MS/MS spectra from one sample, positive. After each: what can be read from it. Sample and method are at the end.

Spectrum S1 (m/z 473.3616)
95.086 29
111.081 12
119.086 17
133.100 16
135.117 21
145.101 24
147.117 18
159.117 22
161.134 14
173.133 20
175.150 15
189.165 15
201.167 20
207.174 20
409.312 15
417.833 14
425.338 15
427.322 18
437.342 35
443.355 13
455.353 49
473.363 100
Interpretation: Ion formula C30H49O4+; adduct and structure open. Likely class: Prenol lipids. Confidence 1.00. tR 5.4 min.
Fragment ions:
95.086 C7H11+
111.081 C7H11O+
119.086 C9H11+
133.100 C10H13+
135.117 C10H15+
145.101 C11H13+
147.117 C11H15+
159.117 C12H15+
173.133 C13H17+
207.174 C14H23O+
409.312 C28H41O2+ (C2H8O2 lost)
425.338 C29H45O2+ (CH4O2 lost)
427.322 C28H43O3+ (C2H6O lost)
437.342 C30H45O2+ (2 H2O lost)
455.353 C30H47O3+ (H2O lost)
473.363 precursor

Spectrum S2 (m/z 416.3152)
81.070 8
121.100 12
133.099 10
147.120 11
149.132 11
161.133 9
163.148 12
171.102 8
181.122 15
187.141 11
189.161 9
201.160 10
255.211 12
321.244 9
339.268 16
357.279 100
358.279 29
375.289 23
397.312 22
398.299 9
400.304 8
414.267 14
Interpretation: Ion formula C26H42NO3+; adduct and structure open. Confidence 0.92. tR 5.5 min.
Fragment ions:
81.070 C6H9+
121.100 C9H13+
149.132 C11H17+
161.133 C12H17+
163.148 C12H19+
171.102 C9H15O3+
181.122 C11H17O2+
255.211 C19H27+
339.268 C24H35O+ (C2H7NO2 lost)
357.279 C24H37O2+ (C2H5NO lost)
375.289 C24H39O3+ (C2H3N lost)

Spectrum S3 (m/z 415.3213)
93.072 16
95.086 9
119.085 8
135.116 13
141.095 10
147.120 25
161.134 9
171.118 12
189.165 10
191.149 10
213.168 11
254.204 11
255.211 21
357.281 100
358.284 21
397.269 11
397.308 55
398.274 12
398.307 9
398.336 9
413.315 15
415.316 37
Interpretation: Ion formula C27H43O3+; adduct and structure open. Likely class: Steroids and steroid derivatives. Confidence 0.95. tR 5.6 min.
Fragment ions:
95.086 C7H11+
119.085 C9H11+
135.116 C10H15+
189.165 C14H21+
255.211 C19H27+
357.281 C24H37O2+ (C3H6O lost)
397.308 C27H41O2+ (H2O lost)
415.316 precursor

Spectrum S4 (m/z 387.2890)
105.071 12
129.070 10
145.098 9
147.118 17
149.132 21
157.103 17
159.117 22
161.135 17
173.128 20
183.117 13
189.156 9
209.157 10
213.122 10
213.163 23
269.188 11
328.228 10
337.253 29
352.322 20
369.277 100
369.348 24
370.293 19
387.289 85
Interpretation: Ion formula C25H39O3+; adduct and structure open. Likely class: Steroids and steroid derivatives. Confidence 0.99. tR 5.8 min.
Fragment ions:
129.070 C10H9+
149.132 C11H17+
159.117 C12H15+
183.117 C14H15+
213.163 C16H21+
269.188 C19H25O+
337.253 C24H33O+ (CH6O2 lost)
369.277 C25H37O2+ (H2O lost)
387.289 precursor

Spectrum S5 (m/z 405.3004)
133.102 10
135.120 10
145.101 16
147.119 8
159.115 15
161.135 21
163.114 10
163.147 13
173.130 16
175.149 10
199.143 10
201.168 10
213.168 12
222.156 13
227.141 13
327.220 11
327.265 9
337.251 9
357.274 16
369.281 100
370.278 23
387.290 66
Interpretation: Ion formula C25H41O4+; adduct and structure open. Likely class: Steroids and steroid derivatives. Confidence 1.00. tR 5.8 min.
Fragment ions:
133.102 C10H13+
145.101 C11H13+
163.147 C12H19+
175.149 C13H19+
337.251 C24H33O+ (CH8O3 lost)
369.281 C25H37O2+ (2 H2O lost)
387.290 C25H39O3+ (H2O lost)

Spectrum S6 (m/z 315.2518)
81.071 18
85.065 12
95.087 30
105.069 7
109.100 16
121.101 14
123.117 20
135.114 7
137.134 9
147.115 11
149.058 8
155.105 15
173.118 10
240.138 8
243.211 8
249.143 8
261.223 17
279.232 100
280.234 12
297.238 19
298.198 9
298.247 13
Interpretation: Ion formula C18H35O4+; adduct and structure open. Confidence 1.00. tR 5.8 min.
Fragment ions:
81.071 C6H9+
85.065 C5H9O+
95.087 C7H11+
105.069 C8H9+
109.100 C8H13+
121.101 C9H13+
123.117 C9H15+
147.115 C11H15+
173.118 C9H17O3+
243.211 C18H27+ (H8O4 lost)
261.223 C18H29O+ (3 H2O lost)
279.232 C18H31O2+ (2 H2O lost)

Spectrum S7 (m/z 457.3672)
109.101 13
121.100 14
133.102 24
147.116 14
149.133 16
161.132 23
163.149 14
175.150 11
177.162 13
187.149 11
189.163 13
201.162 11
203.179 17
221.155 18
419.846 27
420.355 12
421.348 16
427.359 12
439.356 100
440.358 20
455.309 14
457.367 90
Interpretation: Ion formula C30H49O3+; adduct and structure open. Confidence 1.00. tR 5.9 min.
Fragment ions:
109.101 C8H13+
133.102 C10H13+
147.116 C11H15+
149.133 C11H17+
161.132 C12H17+
163.149 C12H19+
177.162 C13H21+
187.149 C14H19+
189.163 C14H21+
203.179 C15H23+
221.155 C14H21O2+
421.348 C30H45O+ (2 H2O lost)
427.359 C29H47O2+ (CH2O lost)
439.356 C30H47O2+ (H2O lost)
457.367 precursor

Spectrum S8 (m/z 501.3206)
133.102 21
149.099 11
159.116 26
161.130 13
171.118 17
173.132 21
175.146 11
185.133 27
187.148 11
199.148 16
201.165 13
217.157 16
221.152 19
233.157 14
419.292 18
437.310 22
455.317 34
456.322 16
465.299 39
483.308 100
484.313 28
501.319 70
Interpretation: Ion formula C30H45O6+; adduct and structure open. Confidence 1.00. tR 5.9 min.
Fragment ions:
133.102 C10H13+
159.116 C12H15+
171.118 C13H15+
173.132 C13H17+
185.133 C14H17+
187.148 C14H19+
199.148 C15H19+
217.157 C15H21O+
221.152 C14H21O2+
419.292 C29H39O2+ (CH6O4 lost)
455.317 C29H43O4+ (CH2O2 lost)
465.299 C30H41O4+ (2 H2O lost)
483.308 C30H43O5+ (H2O lost)
501.319 precursor

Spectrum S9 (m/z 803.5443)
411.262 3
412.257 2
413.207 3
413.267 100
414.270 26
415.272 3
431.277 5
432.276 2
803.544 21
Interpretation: Ion formula C48H76NaO8+; adduct and structure open. Likely class: Steroids and steroid derivatives. Confidence 1.00. tR 6.0 min.

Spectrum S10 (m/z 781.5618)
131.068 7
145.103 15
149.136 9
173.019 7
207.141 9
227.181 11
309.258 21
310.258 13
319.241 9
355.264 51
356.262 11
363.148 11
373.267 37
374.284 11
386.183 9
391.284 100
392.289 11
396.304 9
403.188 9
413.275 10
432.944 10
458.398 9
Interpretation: Ion formula C48H77O8+; adduct and structure open. Confidence 0.93. tR 6.0 min.
Fragment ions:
309.258 C23H33+
319.241 C24H31+
355.264 C24H35O2+
391.284 C24H39O4+
403.188 C26H27O4+

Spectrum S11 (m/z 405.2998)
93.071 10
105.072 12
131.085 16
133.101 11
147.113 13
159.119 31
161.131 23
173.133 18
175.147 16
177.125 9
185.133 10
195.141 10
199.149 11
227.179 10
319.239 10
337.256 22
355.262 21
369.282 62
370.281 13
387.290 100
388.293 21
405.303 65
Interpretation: C25H41O4+; most likely C25H40O4 as [M+H]+. No structure assigned. Likely class: Steroids and steroid derivatives. Confidence 0.92. tR 6.2 min.
Fragment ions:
93.071 C7H9+
131.085 C10H11+
133.101 C10H13+
161.131 C12H17+
173.133 C13H17+
175.147 C13H19+
185.133 C14H17+
199.149 C15H19+
227.179 C17H23+
319.239 C24H31+ (CH10O4 lost)
355.262 C24H35O2+ (CH6O2 lost)
387.290 C25H39O3+ (H2O lost)
405.303 precursor

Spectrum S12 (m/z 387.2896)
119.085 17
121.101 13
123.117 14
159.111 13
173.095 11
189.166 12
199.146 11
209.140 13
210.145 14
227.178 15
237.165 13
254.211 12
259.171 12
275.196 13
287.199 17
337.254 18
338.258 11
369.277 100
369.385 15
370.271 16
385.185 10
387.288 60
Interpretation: Ion formula C25H39O3+; adduct and structure open. Confidence 0.98. tR 6.4 min.
Fragment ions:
119.085 C9H11+
121.101 C9H13+
123.117 C9H15+
173.095 C12H13O+
199.146 C15H19+
227.178 C17H23+
287.199 C19H27O2+
337.254 C24H33O+ (CH6O2 lost)
369.277 C25H37O2+ (H2O lost)
387.288 precursor

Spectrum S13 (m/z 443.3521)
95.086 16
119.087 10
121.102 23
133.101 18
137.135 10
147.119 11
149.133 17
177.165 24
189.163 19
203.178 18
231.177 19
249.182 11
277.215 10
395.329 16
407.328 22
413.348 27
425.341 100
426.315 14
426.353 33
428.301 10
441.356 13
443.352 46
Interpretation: Ion formula C29H47O3+; adduct and structure open. Confidence 0.99. tR 6.4 min.
Fragment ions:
95.086 C7H11+
121.102 C9H13+
133.101 C10H13+
149.133 C11H17+
189.163 C14H21+
203.178 C15H23+
277.215 C18H29O2+
395.329 C28H43O+ (CH4O2 lost)
407.328 C29H43O+ (2 H2O lost)
425.341 C29H45O2+ (H2O lost)
443.352 precursor
Structure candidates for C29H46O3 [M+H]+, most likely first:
CC1(C)CCC2C(=O)CC3(C)C(=CCC4C5(C)CCC(O)C(C)(CO)C5CCC43C)C2C1 (in silico), p=0.08
CC1CCC23COC4(CCC5C6(C)CCC(O)C(C)(C)C6CCC5(C)C4(C)CC2=O)C3C1, p=0.04
other, p=0.88

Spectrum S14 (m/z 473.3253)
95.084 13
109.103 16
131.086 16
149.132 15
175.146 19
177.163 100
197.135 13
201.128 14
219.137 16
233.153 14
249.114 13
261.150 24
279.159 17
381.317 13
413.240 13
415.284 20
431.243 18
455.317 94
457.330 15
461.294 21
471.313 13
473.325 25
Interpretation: Ion formula probably C29H45O5+. Confidence 0.87. tR 6.4 min.
Fragment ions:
95.084 C7H11+
131.086 C10H11+
149.132 C11H17+
177.163 C13H21+
201.128 C14H17O+
219.137 C14H19O2+
233.153 C15H21O2+
249.114 C14H17O4+
261.150 C16H21O3+
279.159 C16H23O4+
381.317 C27H41O+ (C2H4O4 lost)
415.284 C26H39O4+ (C3H6O lost)
455.317 C29H43O4+ (H2O lost)
473.325 precursor

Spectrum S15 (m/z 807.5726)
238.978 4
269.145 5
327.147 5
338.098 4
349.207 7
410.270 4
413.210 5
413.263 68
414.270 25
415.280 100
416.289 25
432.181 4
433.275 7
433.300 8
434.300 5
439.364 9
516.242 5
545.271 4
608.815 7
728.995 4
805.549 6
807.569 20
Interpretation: Ion formula C48H80NaO8+; adduct and structure open. Confidence 0.97. tR 6.5 min.
Fragment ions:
238.978 C7H4NaO8+
413.263 C24H38NaO4+
807.569 precursor

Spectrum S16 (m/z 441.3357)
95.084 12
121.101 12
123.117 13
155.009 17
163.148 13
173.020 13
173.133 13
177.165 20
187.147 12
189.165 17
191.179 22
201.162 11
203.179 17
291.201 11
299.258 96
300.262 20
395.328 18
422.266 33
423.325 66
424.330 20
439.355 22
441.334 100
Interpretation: Ion formula C29H45O3+; adduct and structure open. Confidence 0.99. tR 6.8 min.
Fragment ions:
95.084 C7H11+
121.101 C9H13+
123.117 C9H15+
163.148 C12H19+
173.133 C13H17+
177.165 C13H21+
187.147 C14H19+
189.165 C14H21+
191.179 C14H23+
201.162 C15H21+
203.179 C15H23+
299.258 C18H35O3+
395.328 C28H43O+ (CH2O2 lost)
423.325 C29H43O2+ (H2O lost)
441.334 precursor

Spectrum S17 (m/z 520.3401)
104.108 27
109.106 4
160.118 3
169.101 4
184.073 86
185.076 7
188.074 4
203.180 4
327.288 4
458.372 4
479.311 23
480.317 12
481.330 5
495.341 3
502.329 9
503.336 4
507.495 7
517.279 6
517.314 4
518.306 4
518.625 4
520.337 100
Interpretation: lysophosphatidylcholine; LPC 18:2; C26H50NO7P; [M+H]+. tR 7.0 min.
Fragment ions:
169.101 C13H13+
184.073 C5H15NO4P+
203.180 C15H23+
327.288 C20H39O3+
479.311 C24H48O7P+ (C2H3N lost)
481.330 C24H50O7P+ (C2HN lost)
502.329 C26H49NO6P+ (H2O lost)
520.337 precursor

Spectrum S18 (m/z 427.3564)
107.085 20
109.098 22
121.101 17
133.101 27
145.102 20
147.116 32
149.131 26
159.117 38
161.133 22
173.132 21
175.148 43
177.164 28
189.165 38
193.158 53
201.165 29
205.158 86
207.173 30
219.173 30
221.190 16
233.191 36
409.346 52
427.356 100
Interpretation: Ion formula C29H47O2+; adduct and structure open. Likely class: Prenol lipids. Confidence 1.00. tR 7.3 min.
Fragment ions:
107.085 C8H11+
121.101 C9H13+
133.101 C10H13+
145.102 C11H13+
147.116 C11H15+
159.117 C12H15+
161.133 C12H17+
173.132 C13H17+
175.148 C13H19+
177.164 C13H21+
189.165 C14H21+
193.158 C13H21O+
205.158 C14H21O+
207.173 C14H23O+
219.173 C15H23O+
221.190 C15H25O+
233.191 C16H25O+
409.346 C29H45O+ (H2O lost)

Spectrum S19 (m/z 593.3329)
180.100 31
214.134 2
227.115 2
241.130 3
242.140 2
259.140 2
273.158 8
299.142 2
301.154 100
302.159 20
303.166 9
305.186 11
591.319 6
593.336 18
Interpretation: C33H45N4O6+; most likely C33H44N4O6 as [M+H]+. No structure assigned. Likely class: Tetrapyrroles and derivatives. Confidence 0.95. tR 7.5 min.
Fragment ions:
273.158 C16H21N2O2+
301.154 C17H21N2O3+
303.166 C12H23N4O5+
305.186 C17H25N2O3+
593.336 precursor
Structure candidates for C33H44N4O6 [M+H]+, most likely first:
Urobilinogen, CCC1=C(C)C(Cc2[nH]c(Cc3[nH]c(CC4NC(=O)C(C)=C4CC)c(C)c3CCC(=O)O)c(CCC(=O)O)c2C)NC1=O, p=0.45
other, p=0.55

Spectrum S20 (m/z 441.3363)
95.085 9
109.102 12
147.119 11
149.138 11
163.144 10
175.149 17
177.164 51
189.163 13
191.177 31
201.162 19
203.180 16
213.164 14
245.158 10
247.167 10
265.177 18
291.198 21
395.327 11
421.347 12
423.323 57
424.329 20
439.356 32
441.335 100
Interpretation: Ion formula C29H45O3+; adduct and structure open. Confidence 1.00. tR 7.6 min.
Fragment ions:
95.085 C7H11+
109.102 C8H13+
175.149 C13H19+
177.164 C13H21+
189.163 C14H21+
201.162 C15H21+
203.180 C15H23+
213.164 C16H21+
247.167 C16H23O2+
395.327 C28H43O+ (CH2O2 lost)
423.323 C29H43O2+ (H2O lost)
441.335 precursor

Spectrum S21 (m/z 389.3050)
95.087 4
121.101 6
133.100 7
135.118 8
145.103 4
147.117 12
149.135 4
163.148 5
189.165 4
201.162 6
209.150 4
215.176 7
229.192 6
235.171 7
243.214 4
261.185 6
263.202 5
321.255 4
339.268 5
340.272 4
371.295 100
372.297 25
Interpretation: Ion formula C25H41O3+; adduct and structure open. Likely class: Steroids and steroid derivatives. Confidence 1.00. tR 7.8 min.
Fragment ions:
121.101 C9H13+
133.100 C10H13+
135.118 C10H15+
147.117 C11H15+
163.148 C12H19+
189.165 C14H21+
201.162 C15H21+
261.185 C17H25O2+
263.202 C17H27O2+
321.255 C24H33+ (CH8O3 lost)
339.268 C24H35O+ (CH6O2 lost)
371.295 C25H39O2+ (H2O lost)

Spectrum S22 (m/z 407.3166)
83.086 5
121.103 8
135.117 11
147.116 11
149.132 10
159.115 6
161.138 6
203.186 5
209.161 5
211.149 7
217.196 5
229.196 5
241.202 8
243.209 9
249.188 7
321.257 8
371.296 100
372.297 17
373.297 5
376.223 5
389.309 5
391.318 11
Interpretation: Ion formula C25H43O4+; adduct and structure open. Likely class: Steroids and steroid derivatives. Confidence 0.97. tR 7.8 min.
Fragment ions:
83.086 C6H11+
135.117 C10H15+
147.116 C11H15+
149.132 C11H17+
159.115 C12H15+
211.149 C16H19+
217.196 C16H25+
229.196 C17H25+
243.209 C18H27+
321.257 C24H33+ (CH10O4 lost)
371.296 C25H39O2+ (2 H2O lost)

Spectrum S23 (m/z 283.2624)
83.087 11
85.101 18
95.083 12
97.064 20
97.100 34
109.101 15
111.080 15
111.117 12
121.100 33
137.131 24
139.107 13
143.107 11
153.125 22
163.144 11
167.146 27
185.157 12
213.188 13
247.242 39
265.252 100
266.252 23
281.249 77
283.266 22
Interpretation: Ion formula C18H35O2+; adduct and structure open. Confidence 1.00. tR 8.1 min.
Fragment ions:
83.087 C6H11+
85.101 C6H13+
97.064 C6H9O+
97.100 C7H13+
109.101 C8H13+
111.080 C7H11O+
111.117 C8H15+
121.100 C9H13+
137.131 C10H17+
143.107 C8H15O2+
247.242 C18H31+ (2 H2O lost)
265.252 C18H33O+ (H2O lost)
283.266 precursor

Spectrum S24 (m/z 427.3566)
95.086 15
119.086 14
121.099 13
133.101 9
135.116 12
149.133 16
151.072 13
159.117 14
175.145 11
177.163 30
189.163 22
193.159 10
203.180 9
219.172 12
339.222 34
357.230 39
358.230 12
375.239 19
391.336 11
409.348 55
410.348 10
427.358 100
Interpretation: Ion formula C29H47O2+; adduct and structure open. Confidence 0.99. tR 8.1 min.
Fragment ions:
95.086 C7H11+
119.086 C9H11+
133.101 C10H13+
135.116 C10H15+
149.133 C11H17+
159.117 C12H15+
177.163 C13H21+
189.163 C14H21+
193.159 C13H21O+
203.180 C15H23+
219.172 C15H23O+
391.336 C29H43+ (2 H2O lost)
409.348 C29H45O+ (H2O lost)
427.358 precursor

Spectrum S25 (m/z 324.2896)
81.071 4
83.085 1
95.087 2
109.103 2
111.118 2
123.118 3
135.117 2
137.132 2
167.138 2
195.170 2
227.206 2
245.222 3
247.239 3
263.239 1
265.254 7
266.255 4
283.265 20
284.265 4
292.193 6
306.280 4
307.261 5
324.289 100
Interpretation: Ion formula C20H38NO2+; adduct and structure open. Confidence 0.99. tR 8.2 min.
Fragment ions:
81.071 C6H9+
83.085 C6H11+
111.118 C8H15+
135.117 C10H15+
137.132 C10H17+
265.254 C18H33O+ (C2H5NO lost)
283.265 C18H35O2+ (C2H3N lost)
306.280 C20H36NO+ (H2O lost)
307.261 C20H35O2+ (NH3 lost)
324.289 precursor

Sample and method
Organism or sample type: Mus musculus
Mass spectrometer: maXis
Sample metadata: material: cecum
Dataset: CalTech murine model autism study
Keywords: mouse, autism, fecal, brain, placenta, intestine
